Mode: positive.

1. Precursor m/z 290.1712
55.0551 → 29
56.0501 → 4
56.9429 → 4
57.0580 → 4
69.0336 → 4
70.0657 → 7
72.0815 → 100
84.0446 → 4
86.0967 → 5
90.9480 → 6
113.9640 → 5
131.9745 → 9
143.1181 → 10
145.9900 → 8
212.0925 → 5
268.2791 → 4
Ion C12H24N3O5+, likely [M+H]+ of C12H23N3O5; structure open. RT 87 s.
Peak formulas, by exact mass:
m/z 212.0925 C10H14NO4+ (loss of C2H10N2O)
m/z 143.1181 C7H15N2O+
m/z 86.0967 C5H12N+
m/z 84.0446 C4H6NO+
m/z 72.0815 C4H10N+
m/z 70.0657 C4H8N+
m/z 56.0501 C3H6N+
m/z 55.0551 C4H7+

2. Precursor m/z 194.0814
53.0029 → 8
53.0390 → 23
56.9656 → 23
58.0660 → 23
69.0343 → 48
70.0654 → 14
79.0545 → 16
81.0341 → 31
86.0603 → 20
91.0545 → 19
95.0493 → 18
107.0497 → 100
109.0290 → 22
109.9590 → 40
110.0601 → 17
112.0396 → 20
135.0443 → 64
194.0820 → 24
The ion is C10H12NO3+. May be an in-source fragment. RT 83 s.
Peak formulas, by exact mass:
m/z 194.0820 C10H12NO3+ precursor
m/z 135.0443 C8H7O2+ (loss of C2H5NO)
m/z 112.0396 C5H6NO2+ (loss of C5H6O)
m/z 110.0601 C6H8NO+ (loss of C4H4O2)
m/z 109.0290 C6H5O2+ (loss of C4H7NO)
m/z 107.0497 C7H7O+ (loss of C3H5NO2)
m/z 95.0493 C6H7O+ (loss of C4H5NO2)
m/z 91.0545 C7H7+
m/z 86.0603 C4H8NO+
m/z 81.0341 C5H5O+
m/z 79.0545 C6H7+
m/z 70.0654 C4H8N+
m/z 69.0343 C4H5O+
m/z 58.0660 C3H8N+
m/z 53.0390 C4H5+
m/z 53.0029 C3HO+

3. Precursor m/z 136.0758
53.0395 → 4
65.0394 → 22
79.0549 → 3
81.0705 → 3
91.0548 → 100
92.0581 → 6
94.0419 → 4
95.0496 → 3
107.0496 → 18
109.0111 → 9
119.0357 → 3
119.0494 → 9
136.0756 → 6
The ion is C8H10NO+. Likely class: Phenols. May be an in-source fragment. RT 81 s.
Peak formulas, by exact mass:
m/z 136.0756 C8H10NO+ precursor
m/z 119.0494 C8H7O+ (loss of NH3)
m/z 107.0496 C7H7O+ (loss of CH3N)
m/z 91.0548 C7H7+ (loss of CH3NO)
m/z 65.0394 C5H5+ (loss of C3H5NO)

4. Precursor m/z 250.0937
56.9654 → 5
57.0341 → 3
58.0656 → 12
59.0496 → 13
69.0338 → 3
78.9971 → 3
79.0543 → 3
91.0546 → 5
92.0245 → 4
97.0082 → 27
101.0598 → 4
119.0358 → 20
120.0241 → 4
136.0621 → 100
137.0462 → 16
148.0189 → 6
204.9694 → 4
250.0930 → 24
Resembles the [M+H]+ spectrum of 2',5'-Dideoxyadenosine (CC1OC(n2cnc3c(N)ncnc32)CC1O, m/z 236.1142); the precursor differs by +O -H2. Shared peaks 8, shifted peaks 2. Likely C10H11N5O3, observed as [M+H]+. The scaffold is a hypothesis. RT 78 s.
Peak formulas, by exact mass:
m/z 250.0930 C10H12N5O3+ precursor
m/z 137.0462 C5H5N4O+
m/z 136.0621 C5H6N5+
m/z 119.0358 C5H3N4+
m/z 101.0598 C5H9O2+
m/z 92.0245 C4H2N3+
m/z 69.0338 C4H5O+
m/z 57.0341 C3H5O+

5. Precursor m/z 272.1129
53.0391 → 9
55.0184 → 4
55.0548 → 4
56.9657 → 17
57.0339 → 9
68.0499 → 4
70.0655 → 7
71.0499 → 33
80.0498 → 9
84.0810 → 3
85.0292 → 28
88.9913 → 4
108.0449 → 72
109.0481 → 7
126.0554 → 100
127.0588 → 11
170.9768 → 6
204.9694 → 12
Ion C12H18NO6+, likely [M+H]+ of C12H17NO6; structure open. RT 85 s.
Peak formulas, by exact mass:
m/z 126.0554 C6H8NO2+
m/z 108.0449 C6H6NO+
m/z 85.0292 C4H5O2+
m/z 80.0498 C5H6N+
m/z 71.0499 C4H7O+
m/z 70.0655 C4H8N+
m/z 57.0339 C3H5O+
m/z 53.0391 C4H5+

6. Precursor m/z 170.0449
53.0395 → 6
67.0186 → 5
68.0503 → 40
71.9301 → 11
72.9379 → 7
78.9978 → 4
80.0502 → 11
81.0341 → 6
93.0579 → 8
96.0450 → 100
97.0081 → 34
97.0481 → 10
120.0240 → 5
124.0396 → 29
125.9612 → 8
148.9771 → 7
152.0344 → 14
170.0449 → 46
Ion C7H8NO4+, likely [M+H]+ of C7H7NO4; structure open. RT 90 s.
Peak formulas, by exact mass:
m/z 170.0449 C7H8NO4+ precursor
m/z 152.0344 C7H6NO3+ (loss of H2O)
m/z 124.0396 C6H6NO2+ (loss of CH2O2)
m/z 96.0450 C5H6NO+ (loss of C2H2O3)
m/z 81.0341 C5H5O+ (loss of C2H3NO3)
m/z 80.0502 C5H6N+ (loss of C2H2O4)
m/z 68.0503 C4H6N+
m/z 67.0186 C4H3O+
m/z 53.0395 C4H5+
Structure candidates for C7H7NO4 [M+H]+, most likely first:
4-amino-2,5-dihydroxybenzoic acid, Nc1cc(O)c(C(=O)O)cc1O (0.08)
5-amino-2,3-dihydroxybenzoic acid, Nc1cc(O)c(O)c(C(=O)O)c1 (0.06)
something else (0.86)

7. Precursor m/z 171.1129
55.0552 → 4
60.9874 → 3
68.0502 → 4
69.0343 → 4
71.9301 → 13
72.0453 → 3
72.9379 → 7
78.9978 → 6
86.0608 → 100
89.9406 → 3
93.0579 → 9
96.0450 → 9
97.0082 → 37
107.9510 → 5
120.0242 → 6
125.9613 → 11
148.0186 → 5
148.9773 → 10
The ion is C8H15N2O2+. RT 97 s.
Peak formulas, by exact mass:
m/z 96.0450 C5H6NO+ (loss of C3H9NO)
m/z 86.0608 C4H8NO+ (loss of C4H7NO)
m/z 69.0343 C4H5O+
m/z 68.0502 C4H6N+

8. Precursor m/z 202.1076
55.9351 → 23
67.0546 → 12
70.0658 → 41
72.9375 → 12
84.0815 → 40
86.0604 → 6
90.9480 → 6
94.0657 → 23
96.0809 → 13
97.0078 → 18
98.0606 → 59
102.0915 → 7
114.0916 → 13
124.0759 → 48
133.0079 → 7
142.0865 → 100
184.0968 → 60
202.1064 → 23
The ion is C9H16NO4+. RT 75 s.
Peak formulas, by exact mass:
m/z 202.1064 C9H16NO4+ precursor
m/z 184.0968 C9H14NO3+ (loss of H2O)
m/z 142.0865 C7H12NO2+ (loss of C2H4O2)
m/z 124.0759 C7H10NO+ (loss of C2H6O3)
m/z 114.0916 C6H12NO+ (loss of C3H4O3)
m/z 102.0915 C5H12NO+
m/z 98.0606 C5H8NO+
m/z 96.0809 C6H10N+
m/z 94.0657 C6H8N+
m/z 86.0604 C4H8NO+
m/z 84.0815 C5H10N+
m/z 70.0658 C4H8N+
m/z 67.0546 C5H7+

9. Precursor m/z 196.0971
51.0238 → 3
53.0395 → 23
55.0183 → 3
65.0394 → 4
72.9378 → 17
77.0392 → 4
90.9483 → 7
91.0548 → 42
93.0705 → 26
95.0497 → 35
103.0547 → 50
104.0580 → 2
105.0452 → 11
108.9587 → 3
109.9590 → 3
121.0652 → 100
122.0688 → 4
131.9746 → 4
The ion is C10H14NO3+. RT 105 s.
Peak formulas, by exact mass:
m/z 121.0652 C8H9O+ (loss of C2H5NO2)
m/z 103.0547 C8H7+ (loss of C2H7NO3)
m/z 95.0497 C6H7O+
m/z 93.0705 C7H9+
m/z 91.0548 C7H7+
m/z 77.0392 C6H5+
m/z 53.0395 C4H5+

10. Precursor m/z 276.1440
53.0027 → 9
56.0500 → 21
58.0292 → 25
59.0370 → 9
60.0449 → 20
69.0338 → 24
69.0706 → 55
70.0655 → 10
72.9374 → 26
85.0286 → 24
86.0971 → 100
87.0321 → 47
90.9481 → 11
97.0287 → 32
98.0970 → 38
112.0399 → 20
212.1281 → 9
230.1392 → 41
The ion is C12H22NO6+. RT 86 s.
Peak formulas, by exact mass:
m/z 230.1392 C11H20NO4+ (loss of CH2O2)
m/z 212.1281 C11H18NO3+ (loss of CH2O2 + H2O)
m/z 112.0399 C5H6NO2+
m/z 98.0970 C6H12N+
m/z 97.0287 C5H5O2+
m/z 86.0971 C5H12N+
m/z 85.0286 C4H5O2+
m/z 70.0655 C4H8N+
m/z 69.0706 C5H9+
m/z 69.0338 C4H5O+
m/z 60.0449 C2H6NO+
m/z 58.0292 C2H4NO+
m/z 56.0500 C3H6N+
m/z 53.0027 C3HO+

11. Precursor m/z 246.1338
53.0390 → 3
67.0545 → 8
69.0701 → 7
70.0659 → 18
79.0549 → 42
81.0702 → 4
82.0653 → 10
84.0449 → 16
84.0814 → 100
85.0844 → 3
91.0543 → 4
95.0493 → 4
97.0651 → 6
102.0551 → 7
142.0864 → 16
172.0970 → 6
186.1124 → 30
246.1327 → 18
The ion is C11H20NO5+. RT 75 s.
Peak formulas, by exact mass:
m/z 246.1327 C11H20NO5+ precursor
m/z 186.1124 C9H16NO3+ (loss of C2H4O2)
m/z 172.0970 C8H14NO3+ (loss of C3H6O2)
m/z 142.0864 C7H12NO2+
m/z 102.0551 C4H8NO2+
m/z 97.0651 C6H9O+
m/z 84.0814 C5H10N+
m/z 84.0449 C4H6NO+
m/z 82.0653 C5H8N+
m/z 79.0549 C6H7+
m/z 70.0659 C4H8N+
m/z 69.0701 C5H9+
m/z 67.0545 C5H7+

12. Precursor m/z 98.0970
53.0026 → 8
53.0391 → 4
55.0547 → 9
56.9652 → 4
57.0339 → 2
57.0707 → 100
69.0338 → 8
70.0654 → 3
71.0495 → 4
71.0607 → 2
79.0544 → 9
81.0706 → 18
The ion is C6H12N+. RT 99 s.
Peak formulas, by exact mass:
m/z 81.0706 C6H9+ (loss of NH3)
m/z 57.0707 C4H9+ (loss of C2H3N)
m/z 55.0547 C4H7+ (loss of C2H5N)
m/z 53.0391 C4H5+ (loss of C2H7N)

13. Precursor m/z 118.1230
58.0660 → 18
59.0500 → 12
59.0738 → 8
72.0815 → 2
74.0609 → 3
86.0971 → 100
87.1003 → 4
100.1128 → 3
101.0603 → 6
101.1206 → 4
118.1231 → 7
The ion is C6H16NO+. RT 78 s.
Peak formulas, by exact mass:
m/z 118.1231 C6H16NO+ precursor
m/z 86.0971 C5H12N+ (loss of CH4O)
m/z 59.0500 C3H7O+ (loss of C3H9N)
m/z 58.0660 C3H8N+ (loss of C3H8O)
Structure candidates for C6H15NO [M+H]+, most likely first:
N,N-diethylethanamine oxide, CC[N+]([O-])(CC)CC (0.11)
something else (0.89)

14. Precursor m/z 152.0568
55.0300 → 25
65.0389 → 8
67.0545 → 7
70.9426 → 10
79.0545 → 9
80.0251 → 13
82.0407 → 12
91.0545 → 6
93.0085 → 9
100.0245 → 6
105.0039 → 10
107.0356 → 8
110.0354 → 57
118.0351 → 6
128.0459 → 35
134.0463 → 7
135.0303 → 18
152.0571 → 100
The ion is C5H6N5O+. RT 88 s.
Peak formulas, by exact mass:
m/z 152.0571 C5H6N5O+ precursor
m/z 135.0303 C5H3N4O+ (loss of NH3)
m/z 134.0463 C5H4N5+ (loss of H2O)
m/z 110.0354 C4H4N3O+ (loss of CH2N2)
m/z 107.0356 C4H3N4+ (loss of CH3NO)
m/z 93.0085 C4HN2O+ (loss of CH5N3)
m/z 82.0407 C3H4N3+ (loss of C2H2N2O)
m/z 80.0251 C3H2N3+ (loss of C2H4N2O)
m/z 55.0300 C2H3N2+ (loss of C3H3N3O)

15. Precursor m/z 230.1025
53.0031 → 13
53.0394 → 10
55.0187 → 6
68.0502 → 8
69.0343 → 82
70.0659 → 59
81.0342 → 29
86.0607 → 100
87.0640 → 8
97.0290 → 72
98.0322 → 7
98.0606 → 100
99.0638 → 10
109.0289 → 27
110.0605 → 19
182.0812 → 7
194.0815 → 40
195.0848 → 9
The ion is C10H16NO5+. RT 84 s.
Peak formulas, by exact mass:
m/z 194.0815 C10H12NO3+ (loss of 2 H2O)
m/z 182.0812 C9H12NO3+ (loss of CH4O2)
m/z 110.0605 C6H8NO+
m/z 109.0289 C6H5O2+
m/z 98.0606 C5H8NO+
m/z 97.0290 C5H5O2+
m/z 86.0607 C4H8NO+
m/z 81.0342 C5H5O+
m/z 70.0659 C4H8N+
m/z 69.0343 C4H5O+
m/z 68.0502 C4H6N+
m/z 55.0187 C3H3O+
m/z 53.0394 C4H5+
m/z 53.0031 C3HO+
Structure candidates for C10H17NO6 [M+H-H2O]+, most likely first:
1-[(2,3,4,5-tetrahydroxyoxan-2-yl)methyl]pyrrolidin-2-one, O=C1CCCN1CC1(O)OCC(O)C(O)C1O (0.21)
O=C1CCCN1CC1(O)OC(CO)C(O)C1O (in silico) (0.08)
something else (0.71)

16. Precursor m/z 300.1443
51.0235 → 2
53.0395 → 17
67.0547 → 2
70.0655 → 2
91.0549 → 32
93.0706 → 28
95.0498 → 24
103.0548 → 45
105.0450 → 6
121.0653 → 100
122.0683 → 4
The ion is C14H22NO6+. RT 78 s.
Peak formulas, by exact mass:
m/z 121.0653 C8H9O+
m/z 103.0548 C8H7+
m/z 95.0498 C6H7O+
m/z 93.0706 C7H9+
m/z 91.0549 C7H7+
m/z 53.0395 C4H5+

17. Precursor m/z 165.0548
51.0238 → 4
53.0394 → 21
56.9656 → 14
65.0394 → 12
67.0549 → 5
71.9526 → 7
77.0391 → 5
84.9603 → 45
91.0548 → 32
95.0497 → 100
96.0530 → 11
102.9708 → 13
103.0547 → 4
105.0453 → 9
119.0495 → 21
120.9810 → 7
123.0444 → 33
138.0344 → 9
The ion is C9H9O3+. RT 82 s.
Peak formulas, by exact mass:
m/z 123.0444 C7H7O2+ (loss of C2H2O)
m/z 119.0495 C8H7O+ (loss of CH2O2)
m/z 103.0547 C8H7+ (loss of CH2O3)
m/z 95.0497 C6H7O+ (loss of C3H2O2)
m/z 91.0548 C7H7+ (loss of C2H2O3)
m/z 77.0391 C6H5+ (loss of C3H4O3)
m/z 67.0549 C5H7+ (loss of C4H2O3)
m/z 65.0394 C5H5+
m/z 53.0394 C4H5+

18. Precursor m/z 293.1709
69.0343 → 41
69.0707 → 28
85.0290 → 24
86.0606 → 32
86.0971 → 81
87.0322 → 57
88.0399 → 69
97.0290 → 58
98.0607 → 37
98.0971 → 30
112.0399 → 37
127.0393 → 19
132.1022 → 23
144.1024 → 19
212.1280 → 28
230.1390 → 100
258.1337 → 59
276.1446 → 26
The ion is C12H25N2O6+. RT 97 s.
Peak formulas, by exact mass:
m/z 276.1446 C12H22NO6+ (loss of NH3)
m/z 258.1337 C12H20NO5+ (loss of H2O + NH3)
m/z 230.1390 C11H20NO4+ (loss of CH5NO2)
m/z 212.1280 C11H18NO3+ (loss of CH7NO3)
m/z 144.1024 C7H14NO2+
m/z 132.1022 C6H14NO2+
m/z 127.0393 C6H7O3+
m/z 112.0399 C5H6NO2+
m/z 98.0971 C6H12N+
m/z 98.0607 C5H8NO+
m/z 97.0290 C5H5O2+
m/z 88.0399 C3H6NO2+
m/z 86.0971 C5H12N+
m/z 86.0606 C4H8NO+
m/z 85.0290 C4H5O2+
m/z 69.0707 C5H9+
m/z 69.0343 C4H5O+

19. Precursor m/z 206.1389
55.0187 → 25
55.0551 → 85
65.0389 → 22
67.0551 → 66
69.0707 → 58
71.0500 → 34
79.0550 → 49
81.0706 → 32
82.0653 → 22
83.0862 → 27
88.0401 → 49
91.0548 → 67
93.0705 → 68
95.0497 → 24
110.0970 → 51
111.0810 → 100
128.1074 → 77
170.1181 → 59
Ion C9H20NO4+, likely [M+H]+ of C9H19NO4; structure open. RT 77 s.
Peak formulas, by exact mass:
m/z 170.1181 C9H16NO2+ (loss of 2 H2O)
m/z 128.1074 C7H14NO+ (loss of C2H6O3)
m/z 111.0810 C7H11O+ (loss of C2H9NO3)
m/z 110.0970 C7H12N+ (loss of C2H8O4)
m/z 95.0497 C6H7O+
m/z 93.0705 C7H9+
m/z 91.0548 C7H7+
m/z 88.0401 C3H6NO2+
m/z 83.0862 C6H11+
m/z 82.0653 C5H8N+
m/z 81.0706 C6H9+
m/z 79.0550 C6H7+
m/z 71.0500 C4H7O+
m/z 69.0707 C5H9+
m/z 67.0551 C5H7+
m/z 65.0389 C5H5+
m/z 55.0551 C4H7+
m/z 55.0187 C3H3O+

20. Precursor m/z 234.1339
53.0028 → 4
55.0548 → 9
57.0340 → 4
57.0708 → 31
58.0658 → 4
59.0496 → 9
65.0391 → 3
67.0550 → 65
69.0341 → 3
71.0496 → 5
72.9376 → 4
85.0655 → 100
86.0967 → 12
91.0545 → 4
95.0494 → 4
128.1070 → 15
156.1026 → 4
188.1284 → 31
The ion is C10H20NO5+. RT 89 s.
Peak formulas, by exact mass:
m/z 188.1284 C9H18NO3+ (loss of CH2O2)
m/z 156.1026 C8H14NO2+ (loss of C2H6O3)
m/z 91.0545 C7H7+
m/z 85.0655 C5H9O+
m/z 71.0496 C4H7O+
m/z 67.0550 C5H7+
m/z 59.0496 C3H7O+
m/z 57.0708 C4H9+
m/z 55.0548 C4H7+
m/z 53.0028 C3HO+

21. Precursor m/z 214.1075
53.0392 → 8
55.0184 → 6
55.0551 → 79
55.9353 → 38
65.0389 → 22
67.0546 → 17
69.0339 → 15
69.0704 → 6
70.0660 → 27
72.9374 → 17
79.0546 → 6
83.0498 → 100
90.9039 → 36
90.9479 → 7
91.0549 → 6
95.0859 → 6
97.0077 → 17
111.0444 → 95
The ion is C10H16NO4+. RT 81 s.
Peak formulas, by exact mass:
m/z 111.0444 C6H7O2+
m/z 95.0859 C7H11+
m/z 91.0549 C7H7+
m/z 83.0498 C5H7O+
m/z 79.0546 C6H7+
m/z 69.0704 C5H9+
m/z 69.0339 C4H5O+
m/z 67.0546 C5H7+
m/z 65.0389 C5H5+
m/z 55.0551 C4H7+
m/z 55.0184 C3H3O+
m/z 53.0392 C4H5+

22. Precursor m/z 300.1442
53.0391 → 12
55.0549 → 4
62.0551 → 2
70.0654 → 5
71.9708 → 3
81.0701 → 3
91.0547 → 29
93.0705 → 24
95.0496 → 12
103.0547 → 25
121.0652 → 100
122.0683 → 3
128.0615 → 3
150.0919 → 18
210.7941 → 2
The ion is C14H22NO6+. RT 102 s.
Peak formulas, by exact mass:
m/z 150.0919 C9H12NO+
m/z 121.0652 C8H9O+
m/z 103.0547 C8H7+
m/z 95.0496 C6H7O+
m/z 93.0705 C7H9+
m/z 91.0547 C7H7+
m/z 53.0391 C4H5+

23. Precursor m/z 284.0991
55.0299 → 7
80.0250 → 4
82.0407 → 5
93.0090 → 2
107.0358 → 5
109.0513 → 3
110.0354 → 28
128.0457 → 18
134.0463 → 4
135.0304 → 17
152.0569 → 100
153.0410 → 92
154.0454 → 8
Ion C10H14N5O5+, likely [M+H]+ of C10H13N5O5; structure open. RT 89 s.
Peak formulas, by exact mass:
m/z 153.0410 C5H5N4O2+
m/z 152.0569 C5H6N5O+
m/z 135.0304 C5H3N4O+
m/z 128.0457 C4H6N3O2+
m/z 110.0354 C4H4N3O+
m/z 107.0358 C4H3N4+
m/z 82.0407 C3H4N3+
m/z 80.0250 C3H2N3+
m/z 55.0299 C2H3N2+
Structure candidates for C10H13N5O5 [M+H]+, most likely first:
Guanosine, Nc1nc2c(ncn2C2OC(CO)C(O)C2O)c(=O)[nH]1 (0.42)
something else (0.58)

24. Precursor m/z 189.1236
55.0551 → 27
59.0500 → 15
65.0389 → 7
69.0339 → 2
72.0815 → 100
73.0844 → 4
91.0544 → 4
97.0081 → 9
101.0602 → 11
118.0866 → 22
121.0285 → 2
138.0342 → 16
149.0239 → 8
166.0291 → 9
Ion C8H17N2O3+, likely [M+H]+ of C8H16N2O3; structure open. RT 86 s.
Peak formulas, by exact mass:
m/z 118.0866 C5H12NO2+ (loss of C3H5NO)
m/z 101.0602 C5H9O2+ (loss of C3H8N2O)
m/z 91.0544 C7H7+ (loss of CH10N2O3)
m/z 72.0815 C4H10N+
m/z 65.0389 C5H5+
m/z 59.0500 C3H7O+
m/z 55.0551 C4H7+
Structure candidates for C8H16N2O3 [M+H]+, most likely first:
Val-L-Ala, CC(NC(=O)C(N)C(C)C)C(=O)O (0.20)
Ala-Val, CC(N)C(=O)NC(C(=O)O)C(C)C (0.09)
2-(3-aminopropanoylamino)-3-methylbutanoic acid, CC(C)C(NC(=O)CCN)C(=O)O (0.03)
something else (0.68)

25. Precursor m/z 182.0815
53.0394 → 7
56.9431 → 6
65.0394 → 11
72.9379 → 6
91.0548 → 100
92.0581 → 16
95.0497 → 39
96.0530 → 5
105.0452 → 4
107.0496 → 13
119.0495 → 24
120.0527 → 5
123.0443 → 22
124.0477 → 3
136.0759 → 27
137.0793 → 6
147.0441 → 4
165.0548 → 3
[M+H]+, C9H11NO3, NC(Cc1ccc(O)cc1)C(=O)O, Tyrosine [level 2]. RT 82 s.
Peak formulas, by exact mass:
m/z 165.0548 C9H9O3+ (loss of NH3)
m/z 147.0441 C9H7O2+ (loss of H2O + NH3)
m/z 136.0759 C8H10NO+ tyrosine immonium
m/z 123.0443 C7H7O2+ (loss of C2H5NO)
m/z 119.0495 C8H7O+ (loss of CH5NO2)
m/z 107.0496 C7H7O+ hydroxybenzyl
m/z 95.0497 C6H7O+ (piece *c1ccc(O)cc1)
m/z 91.0548 C7H7+ benzyl/tropylium
m/z 65.0394 C5H5+

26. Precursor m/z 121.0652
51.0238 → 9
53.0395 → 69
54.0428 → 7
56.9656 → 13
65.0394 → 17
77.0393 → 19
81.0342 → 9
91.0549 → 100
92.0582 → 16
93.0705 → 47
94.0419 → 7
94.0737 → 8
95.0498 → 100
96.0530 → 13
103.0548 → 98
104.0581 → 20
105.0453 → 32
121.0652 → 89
The ion is C8H9O+. RT 88 s.
Peak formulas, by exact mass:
m/z 121.0652 C8H9O+ precursor
m/z 103.0548 C8H7+ (loss of H2O)
m/z 95.0498 C6H7O+ (loss of C2H2)
m/z 93.0705 C7H9+ (loss of CO)
m/z 91.0549 C7H7+ (loss of CH2O)
m/z 81.0342 C5H5O+ (loss of C3H4)
m/z 77.0393 C6H5+ (loss of C2H4O)
m/z 65.0394 C5H5+ (loss of C3H4O)
m/z 53.0395 C4H5+ (loss of C4H4O)
m/z 51.0238 C4H3+ (loss of C4H6O)

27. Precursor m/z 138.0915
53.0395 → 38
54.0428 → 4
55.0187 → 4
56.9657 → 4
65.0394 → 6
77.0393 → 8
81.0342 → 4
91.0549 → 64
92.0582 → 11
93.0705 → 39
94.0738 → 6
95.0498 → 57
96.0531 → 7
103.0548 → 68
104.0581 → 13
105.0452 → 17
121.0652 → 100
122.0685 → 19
The ion is C8H12NO+. Likely class: Benzene and substituted derivatives. RT 89 s.
Peak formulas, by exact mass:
m/z 121.0652 C8H9O+ (loss of NH3)
m/z 103.0548 C8H7+ (loss of H2O + NH3)
m/z 95.0498 C6H7O+ (loss of C2H5N)
m/z 93.0705 C7H9+ (loss of CH3NO)
m/z 91.0549 C7H7+ (loss of CH5NO)
m/z 81.0342 C5H5O+ (loss of C3H7N)
m/z 77.0393 C6H5+ (loss of C2H7NO)
m/z 65.0394 C5H5+ (loss of C3H7NO)
m/z 53.0395 C4H5+ (loss of C4H7NO)

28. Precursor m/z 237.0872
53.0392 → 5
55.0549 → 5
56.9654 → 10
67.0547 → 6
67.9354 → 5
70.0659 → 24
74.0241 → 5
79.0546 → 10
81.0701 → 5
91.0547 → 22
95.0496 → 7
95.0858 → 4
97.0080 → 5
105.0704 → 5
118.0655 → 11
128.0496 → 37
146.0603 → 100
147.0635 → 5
Ion C11H13N2O4+, likely [M+H]+ of C11H12N2O4; structure open. RT 102 s.
Peak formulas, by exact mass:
m/z 146.0603 C9H8NO+ (loss of C2H5NO3)
m/z 128.0496 C9H6N+
m/z 118.0655 C8H8N+
m/z 105.0704 C8H9+
m/z 95.0858 C7H11+
m/z 95.0496 C6H7O+
m/z 91.0547 C7H7+
m/z 81.0701 C6H9+
m/z 79.0546 C6H7+
m/z 74.0241 C2H4NO2+
m/z 70.0659 C4H8N+
m/z 67.0547 C5H7+
m/z 55.0549 C4H7+
m/z 53.0392 C4H5+
Structure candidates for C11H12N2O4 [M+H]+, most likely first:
3-(3-hydroxy-2-oxo-2,3-dihydro-1H-indol-3-yl)-alanine, NC(CC1(O)C(=O)Nc2ccccc21)C(=O)O (0.35)
O=C(O)C1CC2c3ccccc3N(O)C2(O)N1 (0.09)
O=C(O)C1CC2(O)c3cccc(O)c3NC2N1 (0.05)
2-amino-3-[(3S)-3-hydroperoxyindol-3-yl]propanoic acid, NC(CC1(OO)C=Nc2ccccc21)C(=O)O (0.05)
2-amino-3-(1-hydroxy-2-oxo-3H-indol-3-yl)propanoic acid, NC(CC1C(=O)N(O)c2ccccc21)C(=O)O (0.05)
something else (0.41)

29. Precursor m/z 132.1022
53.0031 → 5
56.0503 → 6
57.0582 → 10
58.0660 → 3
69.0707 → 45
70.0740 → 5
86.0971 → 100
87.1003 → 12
The ion is C6H14NO2+. May be an in-source fragment. RT 89 s.
Peak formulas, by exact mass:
m/z 86.0971 C5H12N+ (loss of CH2O2)
m/z 69.0707 C5H9+ (loss of CH5NO2)
m/z 56.0503 C3H6N+ (loss of C3H8O2)
m/z 53.0031 C3HO+ (loss of C3H13NO)

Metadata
Acquired on: Thermo-Fisher Q-Orbitrap MS/MS
Study design: Non-targeted UHPLC-Q-Exactive screening of pyrrolizidine alkaloids in Chinese medicinal plants. Runs are plant extracts.
Preparation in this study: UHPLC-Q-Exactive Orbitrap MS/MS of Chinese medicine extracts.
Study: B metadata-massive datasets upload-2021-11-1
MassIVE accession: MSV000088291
